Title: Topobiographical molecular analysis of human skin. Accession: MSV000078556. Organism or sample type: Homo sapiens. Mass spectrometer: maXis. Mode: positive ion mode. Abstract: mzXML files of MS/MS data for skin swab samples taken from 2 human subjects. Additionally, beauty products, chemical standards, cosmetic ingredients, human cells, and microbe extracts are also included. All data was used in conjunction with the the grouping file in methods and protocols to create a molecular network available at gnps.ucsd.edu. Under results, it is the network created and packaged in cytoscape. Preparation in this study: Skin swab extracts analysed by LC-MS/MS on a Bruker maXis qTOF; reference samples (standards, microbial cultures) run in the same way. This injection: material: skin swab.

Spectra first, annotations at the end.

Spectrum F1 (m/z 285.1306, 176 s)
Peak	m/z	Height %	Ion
1	95.0865	6	C7H11+
2	135.0792	6	C9H11O+
3	149.1330	6	C11H17+
4	177.0948	7
5	183.0997	11
6	190.0535	6
7	209.1151	6
8	264.1313	6
9	265.1048	6
10	267.1582	7
11	269.1387	6
12	279.0973	6
13	283.1060	8
14	285.1302	100	C12H22NaO6+ precursor
Spectrum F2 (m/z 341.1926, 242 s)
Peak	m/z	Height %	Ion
1	105.0323	15
2	106.0338	5
3	111.9823	2
4	123.0463	2
5	127.0773	2
6	163.0742	27	C10H11O2+
7	212.1274	2
8	221.0421	2
9	223.0791	4
10	230.1524	2
11	253.0134	3
12	309.1996	3
13	311.0524	2
14	341.1915	100	C16H30NaO6+ precursor
Spectrum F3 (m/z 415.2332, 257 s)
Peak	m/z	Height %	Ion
1	125.0950	12	C8H13O+
2	171.1014	10	C9H15O3+
3	189.1107	10	C9H17O4+
4	190.1138	3
5	219.0866	3	C9H15O6+
6	223.0921	3
7	227.1262	32	C12H19O4+
8	228.1296	6
9	261.1080	3
10	305.0570	3
11	397.2182	10	C21H33O7+ loss of H2O
12	398.2260	3
13	399.2333	2
14	415.2317	100	C21H35O8+ precursor
Spectrum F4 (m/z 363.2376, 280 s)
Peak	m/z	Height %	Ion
1	101.0588	12	C5H9O2+
2	105.0324	13	C7H5O+
3	111.0424	25	C6H7O2+
4	129.0529	30	C6H9O3+
5	145.1203	15	C8H17O2+
6	155.0686	16	C8H11O3+
7	163.0745	26	C10H11O2+
8	163.1310	34	C8H19O3+
9	201.1110	100	C10H17O4+
10	217.1079	14	C10H17O5+
11	245.1361	62	C12H21O5+
12	265.1188	19
13	345.2263	27	C18H33O6+ loss of H2O
14	346.2275	13
Spectrum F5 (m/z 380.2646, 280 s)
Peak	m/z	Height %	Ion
1	101.0623	11
2	111.0424	12	C6H7O2+
3	129.0554	20	C6H9O3+
4	145.1207	20	C8H17O2+
5	155.0693	12	C8H11O3+
6	163.1308	40	C8H19O3+
7	183.0980	13
8	201.1111	100	C10H17O4+
9	202.1150	17
10	245.1365	67
11	255.1581	35
12	273.1691	22
13	345.2263	33	C18H33O6+ loss of H2O + NH3
14	363.2356	29	C18H35O7+ loss of NH3
Spectrum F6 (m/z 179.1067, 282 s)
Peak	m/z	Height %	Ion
1	105.0334	2	C7H5O+ benzoyl
2	105.0695	1	C8H9+ loss of C3H6O2
3	117.0681	1	C9H9+ loss of C2H6O2
4	118.0779	1
5	123.0433	18	C7H7O2+ (*c1ccc(C(=O)O)cc1)
6	124.0473	1
7	139.0175	1
8	161.0948	7	C11H13O+ loss of H2O
9	162.1003	1
10	177.0895	1
11	179.1065	100	C11H15O2+ precursor
Spectrum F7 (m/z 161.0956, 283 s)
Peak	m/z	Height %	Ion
1	90.0467	5
2	97.9675	5
3	105.0338	50	C7H5O+ loss of C4H8
4	113.9644	5
5	115.0528	8	C9H7+ loss of C2H6O
6	116.0569	6
7	118.0771	11
8	119.0790	7
9	131.0657	5
10	133.0985	8
11	145.0684	10
12	146.0723	11
13	147.0724	5
14	161.0951	100	C11H13O+ precursor
Spectrum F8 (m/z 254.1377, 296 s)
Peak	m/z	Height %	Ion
1	97.0632	7	C6H9O+
2	105.0319	25	C7H5O+
3	106.0378	12
4	115.0536	8	C9H7+
5	115.0743	79	C6H11O2+
6	116.0795	11
7	123.0770	10
8	155.1068	11	C9H15O2+ loss of C4H5NO2
9	163.0738	23	C10H11O2+ loss of C3H9NO2
10	177.0126	6
11	177.0899	100	C11H13O2+ loss of C2H7NO2
12	178.0908	12
13	206.0385	7
14	216.0163	6

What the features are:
F1 (285.1306): Likely formula C12H22O6 ([M+Na]+, ion C12H22NaO6+). Likely class: Hydroxy acids and derivatives. This ion alone may not settle the call.
F2 (341.1926): Likely formula C16H30O6 ([M+Na]+, ion C16H30NaO6+). Likely class: Fatty Acyls. This ion alone may not settle the call.
F3 (415.2332): Ion formula C21H35O8+; adduct and structure open. Possibly formed in the source. (p = 0.94)
F4 (363.2376): Likely formula C18H34O7 ([M+H]+, ion C18H35O7+). (p = 0.97)
F5 (380.2646): Likely formula C18H34O7 ([M+NH4]+, ion C18H38NO7+).
F6 (179.1067): C11H14O2, seen as [M+H]+; assigned to 4-tert-Butylbenzoic acid, CC(C)(C)c1ccc(C(=O)O)cc1. Likely class: Benzene and substituted derivatives.
Ranked candidates for C11H14O2 [M+H]+: 4-tert-Butylbenzoic acid, CC(C)(C)c1ccc(C(=O)O)cc1 92%; something else 8%
F7 (161.0956): Ion formula C11H13O+; adduct and structure open.
Ranked candidates for C11H14O2 [M+H-H2O]+: 4-tert-Butylbenzoic acid, CC(C)(C)c1ccc(C(=O)O)cc1 30%; something else 70%
F8 (254.1377): Ion formula C13H20NO4+; adduct and structure open. This ion alone may not settle the call. (p = 0.90)
